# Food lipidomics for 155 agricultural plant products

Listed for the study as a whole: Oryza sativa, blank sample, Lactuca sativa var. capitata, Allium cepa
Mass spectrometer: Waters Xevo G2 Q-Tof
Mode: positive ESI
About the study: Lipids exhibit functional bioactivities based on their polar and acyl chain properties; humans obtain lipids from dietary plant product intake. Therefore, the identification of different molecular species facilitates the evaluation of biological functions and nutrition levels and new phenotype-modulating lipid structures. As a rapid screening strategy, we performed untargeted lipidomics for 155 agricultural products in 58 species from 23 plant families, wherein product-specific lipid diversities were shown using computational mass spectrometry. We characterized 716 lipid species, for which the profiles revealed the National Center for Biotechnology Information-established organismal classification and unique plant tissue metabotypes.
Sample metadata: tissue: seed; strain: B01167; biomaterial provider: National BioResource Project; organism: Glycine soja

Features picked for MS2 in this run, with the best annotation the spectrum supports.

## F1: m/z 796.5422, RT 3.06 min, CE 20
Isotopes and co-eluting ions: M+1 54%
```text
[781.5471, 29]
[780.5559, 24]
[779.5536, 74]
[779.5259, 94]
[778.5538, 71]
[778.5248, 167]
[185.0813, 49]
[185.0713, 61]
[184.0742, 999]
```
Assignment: No annotation.

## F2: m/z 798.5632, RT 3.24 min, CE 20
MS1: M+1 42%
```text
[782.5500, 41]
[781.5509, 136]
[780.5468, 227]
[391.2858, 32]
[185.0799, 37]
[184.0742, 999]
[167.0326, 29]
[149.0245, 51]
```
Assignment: Main product ions: 184.0742 C5H15NO4P+, 149.0245 C8H5O3+. [M+H]+ of PC 36:4;O, C44H80NO9P.

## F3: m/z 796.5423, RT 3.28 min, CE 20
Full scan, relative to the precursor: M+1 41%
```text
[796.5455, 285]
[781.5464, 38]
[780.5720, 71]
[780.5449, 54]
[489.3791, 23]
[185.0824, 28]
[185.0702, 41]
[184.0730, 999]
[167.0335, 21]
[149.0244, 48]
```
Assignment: The ion is C42H80NNaO9P+. Likely class: Glycerophospholipids. Another ion of the same compound would help confirm this.

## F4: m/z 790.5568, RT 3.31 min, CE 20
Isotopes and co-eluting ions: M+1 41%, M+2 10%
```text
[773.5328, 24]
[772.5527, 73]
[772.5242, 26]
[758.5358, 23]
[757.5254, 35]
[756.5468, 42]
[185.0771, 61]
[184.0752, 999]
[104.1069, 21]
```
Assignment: Ion C42H81NO10P+, likely [M+H]+ of C42H80NO10P; structure open.

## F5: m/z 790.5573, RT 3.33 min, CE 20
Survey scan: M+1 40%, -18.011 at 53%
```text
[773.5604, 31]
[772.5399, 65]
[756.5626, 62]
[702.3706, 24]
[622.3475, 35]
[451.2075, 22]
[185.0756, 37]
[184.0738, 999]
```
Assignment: Ion C42H81NO10P+, likely [M+H]+ of C42H80NO10P; structure open. Likely class: Glycerophospholipids.

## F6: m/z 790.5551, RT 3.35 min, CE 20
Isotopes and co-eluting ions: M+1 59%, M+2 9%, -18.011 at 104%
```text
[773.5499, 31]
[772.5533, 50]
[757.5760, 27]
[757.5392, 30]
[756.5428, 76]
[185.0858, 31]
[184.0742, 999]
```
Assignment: Fragments: 772.5533 C42H79NO9P+, 184.0742 C5H15NO4P+. Ion C42H81NO10P+, likely [M+H]+ of C42H80NO10P; structure open.

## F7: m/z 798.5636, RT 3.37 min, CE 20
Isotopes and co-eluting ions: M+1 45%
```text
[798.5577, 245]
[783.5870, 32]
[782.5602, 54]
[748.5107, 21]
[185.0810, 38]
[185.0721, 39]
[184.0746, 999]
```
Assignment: Ion C44H81NO9P+, likely [M+H]+ of C44H80NO9P; structure open.

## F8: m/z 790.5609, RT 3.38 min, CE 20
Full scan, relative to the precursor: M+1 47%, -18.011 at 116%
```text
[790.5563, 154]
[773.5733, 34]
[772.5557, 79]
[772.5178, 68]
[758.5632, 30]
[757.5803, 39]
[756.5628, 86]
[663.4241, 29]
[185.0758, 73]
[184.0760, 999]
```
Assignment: No annotation.

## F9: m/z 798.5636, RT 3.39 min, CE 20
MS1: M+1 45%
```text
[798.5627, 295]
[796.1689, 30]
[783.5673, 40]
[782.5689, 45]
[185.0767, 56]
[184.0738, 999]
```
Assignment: Ion C44H81NO9P+, likely [M+H]+ of C44H80NO9P; structure open.

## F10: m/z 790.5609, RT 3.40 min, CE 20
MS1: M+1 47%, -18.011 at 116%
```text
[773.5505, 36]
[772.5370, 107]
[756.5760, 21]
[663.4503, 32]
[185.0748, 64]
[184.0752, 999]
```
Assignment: Ion C42H81NO10P+, likely [M+H]+ of C42H80NO10P; structure open.

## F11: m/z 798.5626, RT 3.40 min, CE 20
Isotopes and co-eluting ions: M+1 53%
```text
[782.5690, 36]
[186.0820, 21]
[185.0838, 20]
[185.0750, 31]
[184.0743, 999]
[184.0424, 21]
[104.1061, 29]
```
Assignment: Ion C44H81NO9P+, likely [M+H]+ of C44H80NO9P; structure open. Likely class: Glycerophospholipids.

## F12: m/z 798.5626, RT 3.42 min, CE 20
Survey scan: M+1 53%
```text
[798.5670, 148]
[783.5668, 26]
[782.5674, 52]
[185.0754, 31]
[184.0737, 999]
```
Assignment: Ion C44H81NO9P+, likely [M+H]+ of C44H80NO9P; structure open. Likely class: Glycerophospholipids.

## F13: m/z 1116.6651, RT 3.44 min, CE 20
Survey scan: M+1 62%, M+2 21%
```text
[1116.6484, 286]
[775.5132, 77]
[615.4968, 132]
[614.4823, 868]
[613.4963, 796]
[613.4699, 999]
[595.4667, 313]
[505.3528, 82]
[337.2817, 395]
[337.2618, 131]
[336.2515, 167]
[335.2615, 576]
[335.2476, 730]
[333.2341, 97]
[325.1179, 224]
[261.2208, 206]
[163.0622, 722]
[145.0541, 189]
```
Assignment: Unknown.

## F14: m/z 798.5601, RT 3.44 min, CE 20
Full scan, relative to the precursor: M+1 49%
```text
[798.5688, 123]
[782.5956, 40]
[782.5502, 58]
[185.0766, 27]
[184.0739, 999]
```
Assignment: Ion C44H81NO9P+, likely [M+H]+ of C44H80NO9P; structure open.

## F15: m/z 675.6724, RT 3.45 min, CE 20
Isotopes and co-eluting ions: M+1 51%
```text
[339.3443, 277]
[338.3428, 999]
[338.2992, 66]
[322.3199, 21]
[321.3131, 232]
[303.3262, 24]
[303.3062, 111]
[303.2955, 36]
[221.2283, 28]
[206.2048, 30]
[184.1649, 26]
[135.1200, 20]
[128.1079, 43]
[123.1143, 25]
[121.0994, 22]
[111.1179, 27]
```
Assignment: Fragment formulas: 338.3428 C22H44NO+, 303.3062 C22H39+, 128.1079 C7H14NO+. The ion is C44H87N2O2+. Likely class: Fatty Acyls.

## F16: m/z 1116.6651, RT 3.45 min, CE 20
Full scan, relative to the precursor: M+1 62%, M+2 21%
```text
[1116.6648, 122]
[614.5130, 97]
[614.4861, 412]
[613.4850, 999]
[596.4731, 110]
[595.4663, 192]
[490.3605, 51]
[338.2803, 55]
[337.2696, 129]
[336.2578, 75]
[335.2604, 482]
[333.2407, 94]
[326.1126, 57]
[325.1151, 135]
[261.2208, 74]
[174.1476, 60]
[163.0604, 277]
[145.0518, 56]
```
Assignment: No annotation.

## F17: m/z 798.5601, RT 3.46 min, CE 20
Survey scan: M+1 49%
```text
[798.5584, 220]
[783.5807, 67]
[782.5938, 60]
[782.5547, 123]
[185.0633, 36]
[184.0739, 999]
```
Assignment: Ion C44H81NO9P+, likely [M+H]+ of C44H80NO9P; structure open.

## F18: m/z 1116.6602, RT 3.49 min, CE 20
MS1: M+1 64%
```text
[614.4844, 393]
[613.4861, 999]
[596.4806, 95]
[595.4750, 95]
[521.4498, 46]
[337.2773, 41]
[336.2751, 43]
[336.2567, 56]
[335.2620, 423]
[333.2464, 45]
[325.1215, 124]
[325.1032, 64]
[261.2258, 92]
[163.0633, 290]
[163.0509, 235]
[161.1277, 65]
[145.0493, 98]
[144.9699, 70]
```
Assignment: Unknown.

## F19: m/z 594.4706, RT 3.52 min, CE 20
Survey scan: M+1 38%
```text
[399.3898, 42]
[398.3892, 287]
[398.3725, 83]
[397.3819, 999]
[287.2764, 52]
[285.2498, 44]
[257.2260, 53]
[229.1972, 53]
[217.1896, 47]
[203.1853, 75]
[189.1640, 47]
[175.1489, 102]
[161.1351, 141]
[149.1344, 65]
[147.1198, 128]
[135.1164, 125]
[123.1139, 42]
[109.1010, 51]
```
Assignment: Assigned ions: 397.3819 C29H49+, 175.1489 C13H19+, 149.1344 C11H17+, 135.1164 C10H15+. C35H60O6, [M+NH4]+: Daucosterol or an isomer (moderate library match). CCC(CCC(C)C1CCC2C3CC=C4CC(OC5OC(CO)C(O)C(O)C5O)CCC4(C)C3CCC12C)C(C)C

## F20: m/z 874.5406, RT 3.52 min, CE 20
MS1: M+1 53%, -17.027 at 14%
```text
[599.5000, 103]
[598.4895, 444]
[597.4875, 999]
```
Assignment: phosphatidylinositol; PI 36:5; C45H77O13P; [M+NH4]+.

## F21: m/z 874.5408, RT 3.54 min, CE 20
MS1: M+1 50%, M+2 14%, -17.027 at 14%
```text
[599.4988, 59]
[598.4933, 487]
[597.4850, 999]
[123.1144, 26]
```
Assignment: The ion is C45H81NO13P+.

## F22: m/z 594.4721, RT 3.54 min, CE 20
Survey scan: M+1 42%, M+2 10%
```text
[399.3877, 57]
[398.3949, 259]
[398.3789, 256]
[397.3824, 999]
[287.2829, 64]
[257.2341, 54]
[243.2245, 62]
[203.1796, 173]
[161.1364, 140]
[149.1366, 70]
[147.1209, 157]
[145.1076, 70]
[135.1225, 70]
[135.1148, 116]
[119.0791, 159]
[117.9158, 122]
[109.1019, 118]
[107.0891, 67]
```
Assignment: Fragment formulas: 398.3789 C28H48N+, 397.3824 C29H49+, 203.1796 C15H23+, 109.1019 C8H13+. The ion is C35H64NO6+. Likely class: Steroids and steroid derivatives.

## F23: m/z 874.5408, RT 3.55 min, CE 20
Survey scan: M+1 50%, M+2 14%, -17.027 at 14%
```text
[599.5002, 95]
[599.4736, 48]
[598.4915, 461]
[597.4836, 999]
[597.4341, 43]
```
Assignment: Level 3: PI 36:5 | C45H77O13P | [M+NH4]+. Only the total of carbons and double bonds is known.

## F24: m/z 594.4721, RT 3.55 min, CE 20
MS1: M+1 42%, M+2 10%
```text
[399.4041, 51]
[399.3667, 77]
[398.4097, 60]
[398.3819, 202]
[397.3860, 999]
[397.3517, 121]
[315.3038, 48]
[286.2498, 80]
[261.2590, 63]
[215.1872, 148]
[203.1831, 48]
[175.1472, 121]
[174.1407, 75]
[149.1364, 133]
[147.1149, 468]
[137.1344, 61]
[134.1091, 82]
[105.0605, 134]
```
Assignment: Fragments: 399.3667 C28H47O+, 398.3819 C28H48N+, 397.3860 C29H49+, 261.2590 C19H33+. The ion is C35H64NO6+.

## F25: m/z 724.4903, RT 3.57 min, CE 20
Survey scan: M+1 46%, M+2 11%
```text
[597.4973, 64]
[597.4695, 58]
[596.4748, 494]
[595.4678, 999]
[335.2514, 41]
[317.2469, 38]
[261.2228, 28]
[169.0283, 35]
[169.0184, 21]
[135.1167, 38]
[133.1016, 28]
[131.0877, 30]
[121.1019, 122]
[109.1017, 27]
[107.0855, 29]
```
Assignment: Level 3: related to PE 36:6, with -C (-12.0000 Da). (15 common, 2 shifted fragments) Likely C40H70NO8P, observed as [M+H]+. The scaffold is a hypothesis.

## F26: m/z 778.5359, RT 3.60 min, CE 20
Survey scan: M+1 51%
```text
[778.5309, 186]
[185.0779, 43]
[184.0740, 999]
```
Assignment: Ion C44H77NO8P+, likely [M+H]+ of C44H76NO8P; structure open.

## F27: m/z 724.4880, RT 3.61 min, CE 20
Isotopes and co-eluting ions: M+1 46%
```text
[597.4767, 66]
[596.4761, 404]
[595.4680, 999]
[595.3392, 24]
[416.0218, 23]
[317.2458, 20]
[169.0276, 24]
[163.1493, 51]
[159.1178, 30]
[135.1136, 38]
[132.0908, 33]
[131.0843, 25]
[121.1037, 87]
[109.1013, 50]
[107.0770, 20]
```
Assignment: Assigned ions: 163.1493 C12H19+, 109.1013 C8H13+. The ion is C40H71NO8P+.

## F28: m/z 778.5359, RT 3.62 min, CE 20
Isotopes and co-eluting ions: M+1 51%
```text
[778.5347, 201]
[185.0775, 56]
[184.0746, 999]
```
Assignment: Ion C44H77NO8P+, likely [M+H]+ of C44H76NO8P; structure open.

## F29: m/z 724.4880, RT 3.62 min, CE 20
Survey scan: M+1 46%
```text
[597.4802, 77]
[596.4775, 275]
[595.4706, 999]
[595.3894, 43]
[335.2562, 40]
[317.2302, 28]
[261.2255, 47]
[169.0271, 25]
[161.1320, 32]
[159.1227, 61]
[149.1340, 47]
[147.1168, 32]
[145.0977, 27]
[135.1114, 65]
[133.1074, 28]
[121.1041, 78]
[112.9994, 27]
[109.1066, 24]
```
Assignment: Peaks explained: 161.1320 C12H17+, 149.1340 C11H17+, 147.1168 C11H15+. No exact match. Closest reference: PE 36:6 ([M+H]+ 736.4912), shifted by -12.0000 (-C). (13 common, 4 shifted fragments) Ion C40H71NO8P+, neutral C40H70NO8P. The formula is firmer than the structure.
